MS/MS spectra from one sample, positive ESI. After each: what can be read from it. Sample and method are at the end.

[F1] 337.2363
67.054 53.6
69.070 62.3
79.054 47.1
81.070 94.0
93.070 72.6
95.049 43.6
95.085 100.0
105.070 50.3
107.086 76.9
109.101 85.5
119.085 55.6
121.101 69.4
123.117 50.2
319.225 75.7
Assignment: Composition C20H33O4+; not identified further. It comes off at 4.9 min.
Annotated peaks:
- m/z 319.225 C20H31O3+ loss of H2O
- m/z 123.117 C9H15+
- m/z 121.101 C9H13+
- m/z 119.085 C9H11+
- m/z 109.101 C8H13+
- m/z 107.086 C8H11+
- m/z 105.070 C8H9+
- m/z 95.085 C7H11+
- m/z 95.049 C6H7O+
- m/z 93.070 C7H9+
- m/z 81.070 C6H9+
- m/z 79.054 C6H7+
- m/z 69.070 C5H9+
- m/z 67.054 C5H7+

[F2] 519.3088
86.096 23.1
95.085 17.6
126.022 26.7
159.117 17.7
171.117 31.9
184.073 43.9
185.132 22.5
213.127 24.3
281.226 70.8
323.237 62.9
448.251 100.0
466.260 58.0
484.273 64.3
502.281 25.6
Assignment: Formula only (level 4): C25H43NO7S, [M+NH4]+. It comes off at 5.0 min.
Annotated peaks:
- m/z 502.281 C25H44NO7S+ loss of NH3
- m/z 484.273 C25H42NO6S+ loss of H2O + NH3
- m/z 466.260 C25H40NO5S+ loss of 2 H2O + NH3
- m/z 448.251 C25H38NO4S+ loss of H9NO3
- m/z 281.226 C21H29+
- m/z 213.127 C15H17O+
- m/z 185.132 C14H17+
- m/z 184.073 C9H12O4+•
- m/z 171.117 C13H15+
- m/z 159.117 C12H15+
- m/z 126.022 C2H8NO3S+
- m/z 95.085 C7H11+
- m/z 86.096 C5H12N+

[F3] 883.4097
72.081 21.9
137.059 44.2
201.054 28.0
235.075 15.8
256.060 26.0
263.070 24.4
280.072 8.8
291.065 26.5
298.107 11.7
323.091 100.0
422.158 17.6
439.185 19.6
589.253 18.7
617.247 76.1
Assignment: Unassigned. It comes off at 4.9 min.

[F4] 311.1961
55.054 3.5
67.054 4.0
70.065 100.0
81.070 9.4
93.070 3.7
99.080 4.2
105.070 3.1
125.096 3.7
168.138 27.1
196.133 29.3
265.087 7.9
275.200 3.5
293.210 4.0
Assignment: C16H27N2O4+; most likely C16H26N2O4 as [M+H]+. No structure assigned. Class: Carboxylic acids and derivatives. It comes off at 4.9 min.
Structure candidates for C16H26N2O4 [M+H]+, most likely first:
- CCCCCC(=O)N1CCCC1C(=O)N1CCCC1C(=O)O (in silico) (0.16)
- something else (0.84)
Annotated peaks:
- m/z 196.133 C11H18NO2+ loss of C5H9NO2
- m/z 168.138 C10H18NO+ loss of C6H9NO3
- m/z 99.080 C6H11O+
- m/z 81.070 C6H9+
- m/z 70.065 C4H8N+
- m/z 67.054 C5H7+

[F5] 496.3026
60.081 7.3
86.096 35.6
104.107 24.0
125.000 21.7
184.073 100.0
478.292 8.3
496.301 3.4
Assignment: Lipid PC 15:0 (C23H46NO8P, [M+H]+); chains and positions are not fixed. It comes off at 4.9 min.
Annotated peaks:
- m/z 496.301 C23H47NO8P+ (precursor)
- m/z 478.292 C23H45NO7P+ loss of H2O
- m/z 184.073 C5H15NO4P+
- m/z 125.000 C2H6O4P+
- m/z 104.107 C5H14NO+
- m/z 86.096 C5H12N+
- m/z 60.081 C3H10N+

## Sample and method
Sample origin: Mus musculus
Mass spectrometer: Q Exactive
Material: feces
Genotype: wild type
Extract: 70% methanol
Dataset: BAAT knockout mouse metabolome
Tags: Mouse, bile acid, BAAT
